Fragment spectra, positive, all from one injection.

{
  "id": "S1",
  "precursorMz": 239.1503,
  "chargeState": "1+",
  "data": [[239.1506, 1000, "precursor"], [222.1242, 57, "C11H16N3O2+ (NH3 lost)"], [221.1399, 52], [209.1400, 214, "C10H17N4O+ (CH2O lost)"], [204.1136, 38, "C11H14N3O+ (H2O + NH3 lost)"], [192.1134, 39, "C10H14N3O+ (CH5NO lost)"], [164.9303, 23], [139.0980, 300, "C6H11N4+ (C5H8O2 lost)"], [124.0871, 288, "C6H10N3+ (C5H9NO2 lost)"], [123.0792, 237, "C6H9N3+•"], [122.0714, 787, "C6H8N3+ (C5H11NO2 lost)"], [118.0864, 53, "C5H12NO2+ (C6H7N3 lost)"], [101.0598, 51, "C5H9O2+ (C6H10N4 lost)"], [81.0450, 259, "C4H5N2+ (C7H14N2O2 lost)"]]
}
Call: Ion formula C11H19N4O2+; adduct and structure open. Likely class: Diazines. Retention time: 35 s.

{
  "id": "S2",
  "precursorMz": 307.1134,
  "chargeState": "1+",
  "data": [[307.1151, 131, "precursor"], [174.0763, 1000, "C7H12NO4+ (C4H7NO4 lost)"], [160.0607, 975, "C6H10NO4+ (C5H9NO4 lost)"], [158.0273, 44], [146.0813, 334, "C6H12NO3+ (C5H7NO5 lost)"], [132.0657, 663, "C5H10NO3+ (C6H9NO5 lost)"], [130.0500, 68, "C5H8NO3+ (C6H11NO5 lost)"], [130.0325, 35], [128.0708, 104, "C6H10NO2+ (C5H9NO6 lost)"], [114.0551, 164, "C5H8NO2+ (C6H11NO6 lost)"], [102.0551, 177, "C4H8NO2+"], [88.0395, 133, "C3H6NO2+"], [86.0602, 190, "C4H8NO+"], [84.0446, 83, "C4H6NO+"]]
}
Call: Ion C11H19N2O8+, likely [M+H]+ of C11H18N2O8; structure open. Likely class: Carboxylic acids and derivatives. Retention time: 42 s.
Possible structures for C11H18N2O8 [M+H]+ (probability): CC(C(=O)O)N(CCN(CC(=O)O)CC(=O)O)CC(=O)O (14%); COC(=O)CN(CCN(CC(=O)O)CC(=O)O)CC(=O)O (in silico) (4%); CC(CN(CC(=O)O)CC(=O)O)N(CC(=O)O)CC(=O)O (3%); not listed (79%)

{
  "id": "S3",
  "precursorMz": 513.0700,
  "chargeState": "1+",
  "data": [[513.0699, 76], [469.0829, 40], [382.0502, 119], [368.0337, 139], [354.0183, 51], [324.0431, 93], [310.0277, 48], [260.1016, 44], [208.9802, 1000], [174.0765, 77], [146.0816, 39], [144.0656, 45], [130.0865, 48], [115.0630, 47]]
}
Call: No annotation. Retention time: 48 s.

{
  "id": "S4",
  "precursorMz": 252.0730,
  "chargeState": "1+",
  "data": [[252.0729, 1000, "precursor"], [234.0624, 178, "C9H8N5O3+ (H2O lost)"], [216.0519, 15], [206.0676, 191, "C8H8N5O2+ (CH2O2 lost)"], [192.0519, 312, "C7H6N5O2+ (C2H4O2 lost)"], [188.0570, 181, "C8H6N5O+ (CH2O2 + H2O lost)"], [162.0777, 588, "C7H8N5+ (C2H2O4 lost)"], [148.0620, 47, "C6H6N5+ (C3H4O4 lost)"], [136.0620, 346, "C5H6N5+ (C4H4O4 lost)"]]
}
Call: Ion formula C9H10N5O4+; adduct and structure open. Likely class: Carboxylic acids and derivatives. Retention time: 54 s.

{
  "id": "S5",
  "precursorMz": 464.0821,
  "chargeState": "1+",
  "data": [[464.0788, 34, "precursor"], [252.0731, 1000, "C9H10N5O4+ (*n1cnc2c(NC(CC(=O)O)C(=O)O)ncnc21)"], [234.0624, 69, "C9H8N5O3+"], [206.0675, 61, "C8H8N5O2+"], [192.0519, 64, "C7H6N5O2+"], [188.0571, 25, "C8H6N5O+"], [162.0778, 114, "C7H8N5+"], [136.0620, 79, "C5H6N5+ protonated adenine"], [132.1022, 35], [126.0664, 118], [97.0285, 31, "C5H5O2+"], [86.0967, 27]]
}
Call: Neutral formula C14H18N5O11P ([M+H]+); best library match 2-[[9-[(2S,3S,4R,5R)-3,4-dihydroxy-5-(phosphonooxymethyl)oxolan-2-yl]purin-6-yl]amino]butanedioic acid, SMILES O=C(O)CC(Nc1ncnc2c1ncn2C1OC(COP(=O)(O)O)C(O)C1O)C(=O)O. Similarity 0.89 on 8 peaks. Retention time: 58 s.

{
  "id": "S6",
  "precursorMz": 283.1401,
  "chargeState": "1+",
  "data": [[283.1407, 458, "precursor"], [265.1317, 53], [265.0856, 29], [167.0933, 35], [151.0981, 405, "C7H11N4+ (C5H8O4 lost)"], [138.0664, 1000, "C6H8N3O+ (C6H11NO3 lost)"], [122.0715, 29], [111.0555, 49, "C5H7N2O+ (C7H12N2O3 lost)"]]
}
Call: Ion formula probably C12H19N4O4+. Retention time: 60 s.

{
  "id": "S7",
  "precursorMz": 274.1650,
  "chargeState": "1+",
  "data": [[274.1659, 723, "precursor"], [197.0812, 170, "C10H13O4+ (C3H11NO lost)"], [145.0610, 36], [144.1027, 46, "C7H14NO2+ (C6H10O3 lost)"], [113.0599, 180, "C6H9O2+ (C7H15NO3 lost)"], [99.0556, 50], [95.0495, 43, "C6H7O+ (C7H17NO4 lost)"], [85.0287, 1000, "C4H5O2+ (C9H19NO3 lost)"]]
}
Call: CAR 6:1;O, C13H23NO5, [M+H]+; acylcarnitine by its class-specific fragments. Retention time: 70 s.

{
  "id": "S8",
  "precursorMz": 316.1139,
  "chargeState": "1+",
  "data": [[316.1152, 44, "precursor"], [298.1645, 21], [280.0927, 30], [184.0719, 1000, "C7H10N3O3+ (C5H8O4 lost)"], [166.0614, 949, "C7H8N3O2+ (C5H10O5 lost)"], [138.0663, 114, "C6H8N3O+ (C6H10O6 lost)"], [133.0498, 22], [128.0456, 46, "C4H6N3O2+ (C8H12O5 lost)"], [84.0558, 139, "C3H6N3+"]]
}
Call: Formula only (level 4): C12H17N3O7, [M+H]+. Retention time: 80 s.

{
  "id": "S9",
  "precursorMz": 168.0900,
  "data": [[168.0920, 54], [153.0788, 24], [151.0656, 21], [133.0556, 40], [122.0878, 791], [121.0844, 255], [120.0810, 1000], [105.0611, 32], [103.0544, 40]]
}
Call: No annotation. Retention time: 84 s.

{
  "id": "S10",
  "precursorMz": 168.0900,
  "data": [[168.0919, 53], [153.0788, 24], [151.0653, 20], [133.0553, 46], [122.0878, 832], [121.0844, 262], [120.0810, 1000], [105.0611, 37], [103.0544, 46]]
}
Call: Unknown. Retention time: 85 s.

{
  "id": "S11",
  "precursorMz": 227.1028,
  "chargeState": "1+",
  "data": [[227.1038, 319, "precursor"], [210.0771, 21, "C10H12NO4+ (NH3 lost)"], [209.1648, 44], [209.0928, 133, "C10H13N2O3+ (H2O lost)"], [182.0817, 31, "C9H12NO3+ (CH3NO lost)"], [181.0976, 161, "C9H13N2O2+ (CH2O2 lost)"], [168.0654, 46], [167.0818, 25, "C8H11N2O2+ (C2H4O2 lost)"], [128.0709, 20], [124.0761, 21], [116.0707, 1000, "C5H10NO2+ (C5H5NO2 lost)"], [100.1122, 121], [84.0446, 483, "C4H6NO+ (C6H9NO3 lost)"]]
}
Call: Formula C10H14N2O4, ion [M+H]+. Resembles PyroGlu-Pro (O=C1CCC(C(=O)N2CCCC2C(=O)O)N1) but not peak for peak; possibly an isomer. Compound class: Carboxylic acids and derivatives. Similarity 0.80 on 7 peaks. Retention time: 92 s.

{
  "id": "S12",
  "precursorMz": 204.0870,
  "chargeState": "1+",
  "data": [[172.0609, 37], [162.0765, 210, "C6H12NO4+ (C2H2O lost)"], [158.0815, 164, "C7H12NO3+ (CH2O2 lost)"], [145.0495, 35], [144.0657, 54, "C6H10NO3+ (C2H4O2 lost)"], [130.0501, 1000, "C5H8NO3+ (C3H6O2 lost)"], [126.0552, 39], [116.0708, 458, "C5H10NO2+ (C3H4O3 lost)"], [98.0602, 219, "C5H8NO+ (C3H6O4 lost)"], [84.0446, 333, "C4H6NO+ (C4H8O4 lost)"]]
}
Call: Ion C8H14NO5+, likely [M+H]+ of C8H13NO5; structure open. Likely class: Carboxylic acids and derivatives. Retention time: 107 s.

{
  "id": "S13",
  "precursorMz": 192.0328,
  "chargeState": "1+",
  "data": [[192.0327, 116, "precursor"], [146.0272, 980, "C5H8NO2S+ (CH2O2 lost)"], [132.0116, 1000, "C4H6NO2S+ (C2H4O2 lost)"], [118.0323, 131, "C4H8NOS+ (C2H2O3 lost)"], [105.0007, 100, "C3H5O2S+ (C3H5NO2 lost)"], [97.0647, 27], [88.0395, 118, "C3H6NO2+ (C3H4O2S lost)"], [86.9901, 84, "C3H3OS+ (C3H7NO3 lost)"], [86.0061, 560, "C3H4NS+ (C3H6O4 lost)"]]
}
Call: Ion C6H10NO4S+, likely [M+H]+ of C6H9NO4S; structure open. Likely class: Carboxylic acids and derivatives. Retention time: 108 s.
Possible structures for C6H9NO4S [M+H]+ (probability): 2-(carboxymethyl)-1,3-thiazolidine-4-carboxylic acid, O=C(O)CC1NC(C(=O)O)CS1 (30%); 2-methoxycarbonyl-1,3-thiazolidine-4-carboxylic acid, COC(=O)C1NC(C(=O)O)CS1 (26%); not listed (44%)

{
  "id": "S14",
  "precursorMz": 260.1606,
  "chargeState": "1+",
  "data": [[260.1622, 99, "precursor"], [243.1342, 428, "C11H19N2O4+ (NH3 lost)"], [242.1506, 1000, "C11H20N3O3+ (H2O lost)"], [213.9866, 131], [197.1288, 503, "C10H17N2O2+ (CH5NO2 lost)"], [196.1447, 167, "C10H18N3O+ (CH2O2 + H2O lost)"], [143.1181, 61, "C7H15N2O+ (C4H7NO3 lost)"], [139.0585, 103], [138.0553, 81, "C7H8NO2+ (C4H14N2O2 lost)"], [132.1021, 392, "C6H14NO2+ (C5H8N2O2 lost)"], [101.0712, 79, "C4H9N2O+ (C7H13NO3 lost)"], [86.0966, 395, "C5H12N+ (C6H10N2O4 lost)"], [84.0446, 312, "C4H6NO+ (C7H16N2O3 lost)"], [83.0607, 330, "C4H7N2+ (C7H15NO4 lost)"]]
}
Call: Ion C11H22N3O4+, likely [M+H]+ of C11H21N3O4; structure open. Likely class: Carboxylic acids and derivatives. Retention time: 110 s.
Possible structures for C11H21N3O4 [M+H]+ (probability): Gln-Ile, CCC(C)C(NC(=O)C(N)CCC(N)=O)C(=O)O (10%); Gln-Leu, CC(C)CC(NC(=O)C(N)CCC(N)=O)C(=O)O (6%); not listed (84%)

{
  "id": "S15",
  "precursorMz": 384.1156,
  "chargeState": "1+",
  "data": [[384.1167, 146, "precursor"], [252.0730, 1000, "C9H10N5O4+ (*n1cnc2c(NC(CC(=O)O)C(=O)O)ncnc21)"], [234.0625, 95, "C9H8N5O3+ (C5H10O5 lost)"], [220.0947, 70], [206.0674, 51, "C8H8N5O2+ (C6H10O6 lost)"], [203.0683, 33], [192.0518, 56, "C7H6N5O2+ (C7H12O6 lost)"], [188.0570, 40, "C8H6N5O+ (C6H12O7 lost)"], [162.0777, 107, "C7H8N5+"], [136.0620, 75, "C5H6N5+ protonated adenine"]]
}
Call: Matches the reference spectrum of S-N6-succinyladenosine. Formula C14H17N5O8, ion [M+H]+, structure O=C(O)CC(Nc1ncnc2c1ncn2C1OC(CO)C(O)C1O)C(=O)O. Compound class: Purine nucleosides. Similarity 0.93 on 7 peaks. Retention time: 117 s.

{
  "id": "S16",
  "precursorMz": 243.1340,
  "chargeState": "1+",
  "data": [[225.0343, 37], [215.1399, 102], [197.1288, 618, "C10H17N2O2+ (CH2O2 lost)"], [179.0700, 38], [151.0758, 42], [141.0663, 37], [132.1021, 563, "C6H14NO2+ (C5H5NO2 lost)"], [119.0858, 36, "C9H11+ (C2H8N2O4 lost)"], [109.0648, 44], [100.1122, 653, "C6H14N+ (C5H5NO4 lost)"], [95.0491, 49], [86.0966, 1000, "C5H12N+ (C6H7NO4 lost)"], [84.0446, 591, "C4H6NO+ (C7H13NO3 lost)"], [81.0703, 47]]
}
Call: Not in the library, but it fragments like Pyroglutamylvaline (CC(C)C(NC(=O)C1CCC(=O)N1)C(=O)O) offset by +14.0157 = +CH2. Formula C11H18N2O4, [M+H]+. Treat the relationship as a lead only. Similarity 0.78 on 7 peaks. Retention time: 120 s.

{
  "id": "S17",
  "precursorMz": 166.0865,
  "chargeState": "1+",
  "data": [[166.0864, 74, "precursor"], [149.0600, 672, "C9H9O2+ (NH3 lost)"], [138.0914, 24], [121.0649, 1000, "C8H9O+ (CH3NO lost)"], [120.0809, 255, "C8H10N+ (CH2O2 lost)"], [106.0653, 44, "C7H8N+ (C2H4O2 lost)"], [91.0544, 33]]
}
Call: Ion C9H12NO2+, likely [M+H]+ of C9H11NO2; structure open. Likely class: Carboxylic acids and derivatives. Retention time: 126 s.

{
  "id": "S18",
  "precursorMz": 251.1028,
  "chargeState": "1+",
  "data": [[251.1024, 118, "precursor"], [233.0939, 34], [215.0827, 32], [146.0602, 1000, "C9H8NO+ (C3H7NO3 lost)"], [88.0395, 187, "C3H6NO2+ (C9H9NO2 lost)"]]
}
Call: Ion C12H15N2O4+, likely [M+H]+ of C12H14N2O4; structure open. Retention time: 136 s.
Possible structures for C12H14N2O4 [M+H]+ (probability): COC(=O)C(N)CC1(O)C(=O)Nc2ccccc21 (in silico) (10%); not listed (90%)

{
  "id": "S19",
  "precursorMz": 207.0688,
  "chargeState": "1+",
  "data": [[207.0683, 251, "precursor"], [189.1030, 49], [175.0426, 273, "C7H11O3S+ (CH4O lost)"], [162.1028, 86], [157.0320, 95, "C7H9O2S+ (CH6O2 lost)"], [147.0476, 1000, "C6H11O2S+ (C2H4O2 lost)"], [143.0163, 171, "C6H7O2S+ (C2H8O2 lost)"], [129.0369, 71, "C6H9OS+ (C2H6O3 lost)"], [111.0442, 572, "C6H7O2+ (C2H8O2S lost)"], [97.0286, 83, "C5H5O2+ (C3H10O2S lost)"], [87.0264, 108, "C4H7S+ (C4H8O4 lost)"], [85.0109, 48, "C4H5S+ (C4H10O4 lost)"], [84.0572, 410], [83.0494, 53, "C5H7O+ (C3H8O3S lost)"]]
}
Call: Ion formula C8H15O4S+; adduct and structure open. Retention time: 143 s.

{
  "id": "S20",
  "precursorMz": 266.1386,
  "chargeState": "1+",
  "data": [[266.1388, 1000, "precursor"], [248.1293, 26, "C14H18NO3+ (H2O lost)"], [248.0898, 16], [234.1133, 40, "C13H16NO3+ (CH4O lost)"], [216.1022, 11, "C13H14NO2+ (CH6O2 lost)"], [192.1020, 14, "C11H14NO2+ (C3H6O2 lost)"], [188.1076, 9, "C12H14NO+ (C2H6O3 lost)"], [125.0597, 6], [124.0759, 196, "C7H10NO+ (C7H10O3 lost)"], [111.0442, 199, "C6H7O2+ (C8H13NO2 lost)"], [108.0809, 11, "C7H10N+ (C7H10O4 lost)"], [83.0494, 37, "C5H7O+ (C9H13NO3 lost)"]]
}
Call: Ion formula C14H20NO4+; adduct and structure open. Retention time: 145 s.

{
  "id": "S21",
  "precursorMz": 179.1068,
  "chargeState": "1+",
  "data": [[179.1057, 154, "precursor"], [161.0963, 143, "C11H13O+ (H2O lost)"], [151.1120, 42], [137.0963, 95, "C9H13O+ (C2H2O lost)"], [133.1013, 1000, "C10H13+ (CH2O2 lost)"], [123.1170, 29], [119.0857, 410, "C9H11+ (C2H4O2 lost)"], [109.1013, 40], [107.0857, 21, "C8H11+ (C3H4O2 lost)"], [105.0700, 161, "C8H9+ (C3H6O2 lost)"], [97.0649, 36], [95.0493, 20, "C6H7O+ (C5H8O lost)"], [93.0700, 30, "C7H9+ (C4H6O2 lost)"], [91.0544, 79, "C7H7+ (C4H8O2 lost)"]]
}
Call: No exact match. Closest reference: 3-hydroxy-4,6-nonadienoic acid, CCC=CC=CC(O)CC(=O)O ([M+H-H2O]+ 153.0910), shifted by +26.0157 (+C2H2). That gives C11H15O2+. Most simply C2H2 more (two carbons and a double bond), position undetermined. Treat the relationship as a lead only. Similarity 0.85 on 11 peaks. Retention time: 145 s.

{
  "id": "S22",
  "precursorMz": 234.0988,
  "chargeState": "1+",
  "data": [[234.0980, 1000, "precursor"], [216.0883, 637, "C10H10N5O+ (H2O lost)"], [202.1223, 50], [199.0963, 46], [188.0932, 683, "C9H10N5+ (CH2O2 lost)"], [174.1275, 49], [174.0583, 48], [171.0663, 49, "C9H7N4+ (CH5NO2 lost)"], [141.0549, 56], [139.0763, 42], [136.0619, 384, "C5H6N5+ (C5H6O2 lost)"], [125.0964, 50], [99.0442, 117, "C5H7O2+ (C5H5N5 lost)"], [95.0856, 65, "C7H11+ (C3HN5O2 lost)"]]
}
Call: Ion C10H12N5O2+, likely [M+H]+ of C10H11N5O2; structure open. Retention time: 147 s.
Possible structures for C10H11N5O2 [M+H]+ (probability): 2-methyl-4-(7H-purin-6-ylamino)but-2-enoic acid, CC(=CCNc1ncnc2nc[nH]c12)C(=O)O (in silico) (13%); not listed (87%)

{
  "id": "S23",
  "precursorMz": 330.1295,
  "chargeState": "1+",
  "data": [[330.1300, 34, "precursor"], [294.1083, 22], [198.0876, 815, "C8H12N3O3+ (C5H8O4 lost)"], [166.0614, 1000, "C7H8N3O2+ (C6H12O5 lost)"], [162.0667, 20], [138.0664, 75, "C6H8N3O+ (C7H12O6 lost)"], [128.0454, 36], [115.0392, 65, "C5H7O3+"], [84.0558, 230, "C3H6N3+"]]
}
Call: Ion C13H20N3O7+, likely [M+H]+ of C13H19N3O7; structure open. Likely class: Pyrimidine nucleosides. Retention time: 148 s.
Possible structures for C13H19N3O7 [M+H]+ (probability): COC(=O)CCC(=O)c1ncn(C2OC(CO)C(O)C2O)c1N (in silico) (12%); not listed (88%)

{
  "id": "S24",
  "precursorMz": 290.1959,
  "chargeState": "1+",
  "data": [[290.1975, 654, "precursor"], [213.1123, 216, "C11H17O4+ (C3H11NO lost)"], [186.0763, 109], [168.0656, 170], [144.0656, 214, "C6H10NO3+ (C8H18O2 lost)"], [138.0551, 1000, "C7H8NO2+ (C7H20O3 lost)"], [129.0910, 71, "C7H13O2+ (C7H15NO3 lost)"], [126.0550, 166, "C6H8NO2+ (C8H20O3 lost)"], [117.0547, 161, "C5H9O3+ (C9H19NO2 lost)"], [111.0806, 94, "C7H11O+ (C7H17NO4 lost)"], [99.0441, 67, "C5H7O2+ (C9H21NO3 lost)"], [96.0444, 59, "C5H6NO+ (C9H22O4 lost)"], [85.0286, 935, "C4H5O2+"], [83.0857, 83, "C6H11+"]]
}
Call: Level 3: CAR 7:0;O | C14H27NO5 | [M+H]+. Retention time: 151 s.

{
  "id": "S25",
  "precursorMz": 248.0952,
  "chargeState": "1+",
  "data": [[248.0962, 85, "precursor"], [231.0685, 52, "C10H15O4S+ (NH3 lost)"], [187.0969, 28], [159.0473, 35], [127.0754, 1000, "C7H11O2+ (C3H7NO2S lost)"], [122.0271, 526, "C3H8NO2S+ (C7H10O2 lost)"], [109.0649, 275, "C7H9O+ (C3H9NO3S lost)"], [105.0007, 47, "C3H5O2S+ (C7H13NO2 lost)"], [88.0758, 149, "C4H10NO+ (C6H8O3S lost)"], [85.0650, 399, "C5H9O+ (C5H9NO3S lost)"], [81.0701, 213, "C6H9+ (C4H9NO4S lost)"], [79.0542, 26], [76.0218, 55, "C2H6NS+ (C8H12O4 lost)"]]
}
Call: Ion C10H18NO4S+, likely [M+H]+ of C10H17NO4S; structure open. Likely class: Carboxylic acids and derivatives. Retention time: 152 s.

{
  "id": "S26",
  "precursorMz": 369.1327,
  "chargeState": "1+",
  "data": [[351.1194, 90], [309.1111, 1000, "C11H21N2O6S+ (C2H4O2 lost)"], [244.1198, 47], [213.1239, 34], [207.0439, 197, "C6H11N2O4S+ (C7H14O4 lost)"], [197.0592, 145], [184.0972, 189, "C9H14NO3+ (C4H11NO5S lost)"], [180.0327, 186, "C5H10NO4S+ (C8H15NO4 lost)"], [145.0861, 127, "C7H13O3+"], [142.0865, 113, "C7H12NO2+"], [130.0864, 48, "C6H12NO2+"], [126.0221, 143, "C2H8NO3S+"], [124.0760, 33], [85.0651, 41, "C5H9O+"]]
}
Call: Ion C13H25N2O8S+, likely [M+H]+ of C13H24N2O8S; structure open. Likely class: Carboxylic acids and derivatives. Retention time: 155 s.
Possible structures for C13H24N2O8S [M+H]+ (probability): CC(=O)OCC(C)(C)C(O)C(=O)NCCC(=O)NCCS(=O)(=O)O (in silico) (22%); not listed (78%)

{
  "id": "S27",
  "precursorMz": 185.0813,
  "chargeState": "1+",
  "data": [[185.0805, 143, "precursor"], [167.0707, 129, "C9H11O3+ (H2O lost)"], [153.0548, 437, "C8H9O3+ (CH4O lost)"], [143.9968, 48], [139.0756, 137, "C8H11O2+ (CH2O2 lost)"], [135.0442, 1000, "C8H7O2+ (CH6O2 lost)"], [125.0598, 428, "C7H9O2+ (C2H4O2 lost)"], [111.0441, 87, "C6H7O2+ (C3H6O2 lost)"], [107.0492, 408, "C7H7O+ (C2H6O3 lost)"], [97.0648, 114, "C6H9O+ (C3H4O3 lost)"], [95.0493, 82, "C6H7O+ (C3H6O3 lost)"], [84.9598, 208], [83.0493, 50, "C5H7O+ (C4H6O3 lost)"], [79.0545, 395, "C6H7+ (C3H6O4 lost)"]]
}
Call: Ion formula C9H13O4+; adduct and structure open. Retention time: 160 s.

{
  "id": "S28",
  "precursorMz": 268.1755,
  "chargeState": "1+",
  "data": [[250.1057, 196], [236.0922, 36], [232.0966, 45], [224.1653, 73], [223.1180, 737, "C9H19O6+ (C2H7N lost)"], [222.1130, 43], [222.0758, 37], [208.1340, 43], [208.0975, 47], [204.1020, 66], [163.0969, 97, "C7H15O4+ (C4H11NO2 lost)"], [140.0705, 38], [117.0547, 1000, "C5H9O3+ (C6H17NO3 lost)"], [87.0443, 73, "C4H7O2+ (C7H19NO4 lost)"]]
}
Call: Ion C11H26NO6+, likely [M+NH4]+ of C11H22O6; structure open. Likely class: Carboxylic acids and derivatives. Retention time: 162 s.
Possible structures for C11H22O6 [M+NH4]+ (probability): methyl 2-[2-[2-(2-ethoxyethoxy)ethoxy]ethoxy]acetate, CCOCCOCCOCCOCC(=O)OC (11%); not listed (89%)

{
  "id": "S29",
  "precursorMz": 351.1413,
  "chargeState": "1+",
  "data": [[351.1417, 1000, "precursor"], [333.1454, 23], [319.1302, 20], [288.1086, 733, "C13H22NO2S2+ (CH5NO2 lost)"], [270.0981, 49, "C13H20NOS2+ (CH7NO3 lost)"], [205.0356, 179, "C8H13O2S2+ (C6H14N2O2 lost)"], [187.0251, 23], [177.0405, 344, "C7H13OS2+ (C7H14N2O3 lost)"], [147.1129, 42, "C6H15N2O2+"], [130.0864, 75, "C6H12NO2+"], [101.0421, 108, "C5H9S+"], [84.0810, 902, "C5H10N+"]]
}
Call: Ion C14H27N2O4S2+, likely [M+H]+ of C14H26N2O4S2; structure open. Retention time: 163 s.

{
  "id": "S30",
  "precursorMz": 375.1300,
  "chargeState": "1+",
  "data": [[331.1399, 28], [313.1293, 212, "C16H17N4O3+ (CH2O3 lost)"], [303.1447, 63, "C15H19N4O3+ (C2O3 lost)"], [285.1342, 50, "C15H17N4O2+ (C2H2O4 lost)"], [257.1404, 25], [233.0928, 23], [184.0725, 32], [166.0613, 234, "C7H8N3O2+"], [156.0772, 48, "C6H10N3O2+"], [138.0664, 97, "C6H8N3O+"], [120.0806, 25], [110.0714, 1000, "C5H8N3+"], [93.0449, 27], [83.0605, 42, "C4H7N2+"]]
}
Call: Ion C17H19N4O6+, likely [M+H]+ of C17H18N4O6; structure open. Likely class: Carboxylic acids and derivatives. Retention time: 167 s.
Possible structures for C17H18N4O6 [M+H]+ (probability): O=C(O)C(=O)NC(Cc1cnc[nH]1)C(=O)NC(Cc1ccccc1)C(=O)O (in silico) (11%); not listed (89%)

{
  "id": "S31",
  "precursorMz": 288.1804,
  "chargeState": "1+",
  "data": [[288.1816, 509, "precursor"], [197.0811, 212], [144.1021, 37], [113.0597, 27], [95.0492, 35], [85.0286, 1000, "C4H5O2+"]]
}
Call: [M+H]+ of CAR 7:1;O, C14H25NO5 (rule-based lipid annotation). Retention time: 169 s.

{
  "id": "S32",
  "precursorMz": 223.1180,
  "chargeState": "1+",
  "data": [[205.0862, 61], [177.0909, 154], [163.1115, 86], [163.0754, 73], [153.1023, 56], [149.0962, 103], [149.0237, 70], [135.0802, 54], [121.0647, 55, "C8H9O+ (CH10O5 lost)"], [117.0548, 1000, "C5H9O3+ (C4H10O3 lost)"], [103.0755, 74, "C5H11O2+ (C4H8O4 lost)"], [103.0390, 51, "C4H7O3+ (C5H12O3 lost)"], [89.0598, 90, "C4H9O2+ (C5H10O4 lost)"], [87.0442, 73, "C4H7O2+ (C5H12O4 lost)"]]
}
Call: Ion C9H19O6+, likely [M+H]+ of C9H18O6; structure open. Retention time: 169 s.

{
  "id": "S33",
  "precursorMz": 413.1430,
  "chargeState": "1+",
  "data": [[413.1438, 31, "precursor"], [281.0992, 698, "C10H13N6O4+ (*n1cnc2c(NC(=O)NC(C(=O)O)C(C)O)ncnc21)"], [162.0413, 847, "C6H4N5O+"], [136.0620, 1000, "C5H6N5+ protonated adenine"], [120.0656, 177, "C4H10NO3+ (*NC(C(=O)O)C(C)O)"]]
}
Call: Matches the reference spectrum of N6-Threonylcarbamoyladenosine. Formula C15H20N6O8, ion [M+H]+, structure CC(O)C(NC(=O)Nc1ncnc2c1ncn2C1OC(CO)C(O)C1O)C(=O)O. Class: Nucleosides, nucleotides, and analogues > Purine nucleosides. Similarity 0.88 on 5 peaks. Retention time: 173 s.

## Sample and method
Species: Pseudo-nitzschia delicatissima
Instrument: Q-Exactive
Study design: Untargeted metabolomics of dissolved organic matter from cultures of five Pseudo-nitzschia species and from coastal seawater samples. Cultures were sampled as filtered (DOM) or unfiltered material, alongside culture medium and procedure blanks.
Material: culture dissolved organic matter
Extract: unfiltered
Title: Pseudonitzschia Metabolomes
MassIVE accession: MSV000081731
